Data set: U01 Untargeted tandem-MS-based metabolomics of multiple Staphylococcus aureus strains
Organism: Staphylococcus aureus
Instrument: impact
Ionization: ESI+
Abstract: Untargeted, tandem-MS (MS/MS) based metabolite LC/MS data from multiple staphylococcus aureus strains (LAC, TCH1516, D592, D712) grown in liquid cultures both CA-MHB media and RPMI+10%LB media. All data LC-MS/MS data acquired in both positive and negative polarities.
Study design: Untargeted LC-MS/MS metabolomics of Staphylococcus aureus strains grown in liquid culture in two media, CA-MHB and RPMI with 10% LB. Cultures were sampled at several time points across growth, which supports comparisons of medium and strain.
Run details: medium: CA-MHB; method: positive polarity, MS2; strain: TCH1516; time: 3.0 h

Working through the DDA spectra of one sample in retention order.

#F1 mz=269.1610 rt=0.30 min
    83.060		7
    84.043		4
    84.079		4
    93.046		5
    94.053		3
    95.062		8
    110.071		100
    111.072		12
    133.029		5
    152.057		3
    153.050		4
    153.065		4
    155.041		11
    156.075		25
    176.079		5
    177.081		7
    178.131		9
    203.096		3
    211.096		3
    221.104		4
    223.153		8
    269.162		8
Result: C12H21N4O3+; most likely C12H20N4O3 as [M+H]+. No structure assigned. Likely class: Carboxylic acids and derivatives. (p = 0.97).
Possible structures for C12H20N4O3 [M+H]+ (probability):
  0.10 2-(6-aminohexanoylamino)-3-(1H-imidazol-5-yl)propanoic acid, NCCCCCC(=O)NC(Cc1cnc[nH]1)C(=O)O
  0.08 Histidinyl-Leucine, CC(C)CC(NC(=O)C(N)Cc1c[nH]cn1)C(=O)O
  0.05 Histidinyl-Isoleucine, CCC(C)C(NC(=O)C(N)Cc1c[nH]cn1)C(=O)O
  0.03 CC(C)CC(NC(=O)C(N)Cc1ncc[nH]1)C(=O)O (in silico)
  0.74 not listed
Peak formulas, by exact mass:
  m/z 269.162 C12H21N4O3+ (precursor)
  m/z 223.153 C11H19N4O+ (CH2O2 lost)
  m/z 156.075 C6H10N3O2+ (C6H11NO lost)
  m/z 133.029 C8H5O2+ (C4H16N4O lost)
  m/z 110.071 C5H8N3+ (C7H13NO3 lost)
  m/z 83.060 C4H7N2+ (C8H14N2O3 lost)

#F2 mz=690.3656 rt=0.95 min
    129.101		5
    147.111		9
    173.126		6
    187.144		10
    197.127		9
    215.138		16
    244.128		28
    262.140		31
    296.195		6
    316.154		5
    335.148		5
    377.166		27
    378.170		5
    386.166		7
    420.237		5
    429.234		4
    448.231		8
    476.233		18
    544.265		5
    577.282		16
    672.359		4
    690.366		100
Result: C29H52N7O12+; most likely C29H51N7O12 as [M+H]+. No structure assigned. (p = 0.97).
Peak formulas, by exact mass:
  m/z 690.366 C29H52N7O12+ (precursor)
  m/z 672.359 C29H50N7O11+ (H2O lost)
  m/z 296.195 C15H26N3O3+
  m/z 215.138 C10H19N2O3+
  m/z 197.127 C10H17N2O2+
  m/z 187.144 C9H19N2O2+
  m/z 147.111 C6H15N2O2+
  m/z 129.101 C6H13N2O+

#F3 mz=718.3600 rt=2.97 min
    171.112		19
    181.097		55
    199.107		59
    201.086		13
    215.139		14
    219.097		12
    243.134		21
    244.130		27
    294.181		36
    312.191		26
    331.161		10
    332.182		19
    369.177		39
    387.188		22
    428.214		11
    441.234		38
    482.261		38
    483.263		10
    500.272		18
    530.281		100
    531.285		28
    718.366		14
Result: C30H52N7O13+; most likely C30H51N7O13 as [M+H]+. No structure assigned. Likely class: Polypeptides. (p = 0.95).
Peak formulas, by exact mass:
  m/z 718.366 C30H52N7O13+ (precursor)
  m/z 294.181 C15H24N3O3+
  m/z 215.139 C10H19N2O3+
  m/z 199.107 C9H15N2O3+
  m/z 181.097 C9H13N2O2+
  m/z 171.112 C8H15N2O2+

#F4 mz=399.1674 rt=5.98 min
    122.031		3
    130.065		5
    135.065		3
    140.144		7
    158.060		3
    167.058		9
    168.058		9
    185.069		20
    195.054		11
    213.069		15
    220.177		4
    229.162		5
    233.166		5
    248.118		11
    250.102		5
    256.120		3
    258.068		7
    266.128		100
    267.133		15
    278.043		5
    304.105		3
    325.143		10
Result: C20H23N4O5+; most likely C20H22N4O5 as [M+H]+. No structure assigned. (p = 0.93).
Possible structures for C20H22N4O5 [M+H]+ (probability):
  0.20 CC(C)C(NC(=O)c1cc2c(cn1)[nH]c1ccccc12)C(=O)NC(CO)C(=O)O (in silico)
  0.80 not listed
Peak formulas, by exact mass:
  m/z 266.128 C16H16N3O+ (C4H7NO4 lost)
  m/z 248.118 C16H14N3+ (C4H9NO5 lost)
  m/z 213.069 C17H9+ (C3H14N4O5 lost)
  m/z 195.054 C12H7N2O+
  m/z 185.069 C11H9N2O+
  m/z 130.065 C9H8N+

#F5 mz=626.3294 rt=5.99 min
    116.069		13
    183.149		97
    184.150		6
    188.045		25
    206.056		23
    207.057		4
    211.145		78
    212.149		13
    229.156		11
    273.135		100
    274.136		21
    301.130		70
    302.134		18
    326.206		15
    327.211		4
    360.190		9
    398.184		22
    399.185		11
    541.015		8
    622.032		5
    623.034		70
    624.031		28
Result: C31H44N7O7+; most likely C31H43N7O7 as [M+H]+. No structure assigned. (p = 0.92).
Peak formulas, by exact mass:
  m/z 399.185 C17H27N4O7+
  m/z 398.184 C20H24N5O4+
  m/z 211.145 C11H19N2O2+
  m/z 206.056 C9H8N3O3+
  m/z 188.045 C9H6N3O2+
  m/z 183.149 C10H19N2O+
